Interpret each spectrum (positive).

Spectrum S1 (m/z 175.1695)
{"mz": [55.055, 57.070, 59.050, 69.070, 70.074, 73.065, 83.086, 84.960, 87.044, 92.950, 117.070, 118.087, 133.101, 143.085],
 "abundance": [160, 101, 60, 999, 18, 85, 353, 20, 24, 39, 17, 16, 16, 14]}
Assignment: Ion C10H23O2+, likely [M+H]+ of C10H22O2; structure open. Confidence 0.99. Retention 272 s.
Peaks: 83.086: C6H11+ (loss of C4H12O2) | 73.065: C4H9O+ | 69.070: C5H9+ | 59.050: C3H7O+ | 57.070: C4H9+ | 55.055: C4H7+

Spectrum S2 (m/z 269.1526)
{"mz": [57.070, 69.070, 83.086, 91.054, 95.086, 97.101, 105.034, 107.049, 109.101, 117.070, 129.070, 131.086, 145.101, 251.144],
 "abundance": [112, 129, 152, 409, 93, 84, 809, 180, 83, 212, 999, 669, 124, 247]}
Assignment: Ion formula probably C18H21O2+. Confidence 0.60. Retention 293 s.
Peaks: 251.144: C18H19O+ (loss of H2O) | 145.101: C11H13+ | 131.086: C10H11+ | 129.070: C10H9+ | 117.070: C9H9+ | 109.101: C8H13+ | 107.049: C7H7O+ | 105.034: C7H5O+ | 97.101: C7H13+ | 95.086: C7H11+ | 91.054: C7H7+ | 83.086: C6H11+ | 69.070: C5H9+ | 57.070: C4H9+

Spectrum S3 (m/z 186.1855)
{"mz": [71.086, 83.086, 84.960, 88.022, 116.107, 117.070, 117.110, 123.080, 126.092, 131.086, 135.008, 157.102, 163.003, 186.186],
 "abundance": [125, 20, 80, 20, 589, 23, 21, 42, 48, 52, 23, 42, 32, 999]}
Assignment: Ion C11H24NO+, likely [M+H]+ of C11H23NO; structure open. Confidence 0.94. Retention 292 s.
Possible structures for C11H23NO [M+H]+ (probability): 12% CCC(C)CNC(=O)C(C)C(C)C (in silico) | 8% N-[(2S)-2-methylbutyl]hexanamide, CCCCCC(=O)NCC(C)CC | 8% 3-methyl-N-(2-methylbutyl)pentanamide, CCC(C)CNC(=O)CC(C)CC | 7% N-pentylhexanamide, CCCCCNC(=O)CCCCC | 65% none of these
Peaks: 186.186: precursor | 116.107: C6H14NO+ (loss of C5H10) | 71.086: C5H11+

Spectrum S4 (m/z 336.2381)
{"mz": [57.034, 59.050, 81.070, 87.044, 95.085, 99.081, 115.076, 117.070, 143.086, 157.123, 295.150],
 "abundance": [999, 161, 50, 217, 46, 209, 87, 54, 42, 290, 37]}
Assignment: Ion C16H34NO6+, likely [M+NH4]+ of C16H30O6; structure open. Confidence 0.77. Retention 278 s.
Peaks: 157.123: C9H17O2+ | 143.086: C11H11+ | 117.070: C9H9+ | 115.076: C6H11O2+ | 99.081: C6H11O+ | 95.085: C7H11+ | 87.044: C4H7O2+ | 81.070: C6H9+ | 59.050: C3H7O+ | 57.034: C3H5O+

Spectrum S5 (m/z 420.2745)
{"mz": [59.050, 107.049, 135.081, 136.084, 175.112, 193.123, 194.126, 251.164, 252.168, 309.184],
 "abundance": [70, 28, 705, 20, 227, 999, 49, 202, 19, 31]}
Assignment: Ion formula C24H38NO5+; adduct and structure open. Confidence 1.00. Retention 292 s.
Peaks: 251.164: C15H23O3+ | 193.123: C12H17O2+ | 175.112: C12H15O+ | 135.081: C9H11O+ | 59.050: C3H7O+

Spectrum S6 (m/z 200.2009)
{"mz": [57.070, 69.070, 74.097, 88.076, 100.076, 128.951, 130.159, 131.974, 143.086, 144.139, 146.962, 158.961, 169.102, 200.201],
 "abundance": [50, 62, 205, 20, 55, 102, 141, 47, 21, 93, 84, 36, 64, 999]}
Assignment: Ion C12H26NO+, likely [M+H]+ of C12H25NO; structure open. Confidence 0.90. Retention 298 s.
Possible structures for C12H25NO [M+H]+ (probability): 7% N,N-Dimethyldecanamide, CCCCCCCCCC(=O)N(C)C | 4% Dodecanamide, CCCCCCCCCCCC(N)=O | 89% none of these
Peaks: 200.201: precursor | 144.139: C8H18NO+ (loss of C4H8) | 130.159: C8H20N+ (loss of C4H6O) | 100.076: C5H10NO+ | 88.076: C4H10NO+ | 74.097: C4H12N+ | 69.070: C5H9+ | 57.070: C4H9+

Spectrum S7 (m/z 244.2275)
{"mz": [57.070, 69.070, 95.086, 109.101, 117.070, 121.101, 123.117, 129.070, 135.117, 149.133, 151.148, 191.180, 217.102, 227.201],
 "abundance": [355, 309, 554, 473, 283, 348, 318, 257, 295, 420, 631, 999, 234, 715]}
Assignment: Ion formula C14H30NO2+; adduct and structure open. Confidence 1.00. Retention 293 s.
Peaks: 227.201: C14H27O2+ (loss of NH3) | 191.180: C14H23+ (loss of 2 H2O + NH3) | 151.148: C11H19+ (loss of C3H11NO2) | 149.133: C11H17+ (loss of C3H13NO2) | 123.117: C9H15+ | 121.101: C9H13+ | 109.101: C8H13+ | 95.086: C7H11+ | 69.070: C5H9+ | 57.070: C4H9+

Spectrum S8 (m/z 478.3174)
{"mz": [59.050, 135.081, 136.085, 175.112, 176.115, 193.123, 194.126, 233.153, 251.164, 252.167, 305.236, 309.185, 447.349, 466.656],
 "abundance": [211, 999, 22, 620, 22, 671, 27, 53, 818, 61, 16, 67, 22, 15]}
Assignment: Ion C27H44NO6+, likely [M+NH4]+ of C27H40O6; structure open. Likely class: Benzene and substituted derivatives. Confidence 0.99. Retention 302 s.
Possible structures for C27H40O6 [M+NH4]+ (probability): 30% CC(O)COC(C)COc1ccc(C(C)(C)c2ccc(OCC(C)OCC(C)O)cc2)cc1 | 5% CC(CO)OCC(C)Oc1ccc(C(C)(C)c2ccc(OC(C)COC(C)CO)cc2)cc1 | 65% none of these
Peaks: 251.164: C15H23O3+ | 233.153: C15H21O2+ | 193.123: C12H17O2+ | 175.112: C12H15O+ | 135.081: C9H11O+ | 59.050: C3H7O+

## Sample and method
Sample origin: Homo sapiens
Instrument: Q Exactive
Sample: run type: standard; method: C18 positive ESI, Q Exactive; material: standard mix of compounds
Project: Amerindians UrbanizationGradient
Keywords: feces, urine, skin, urban
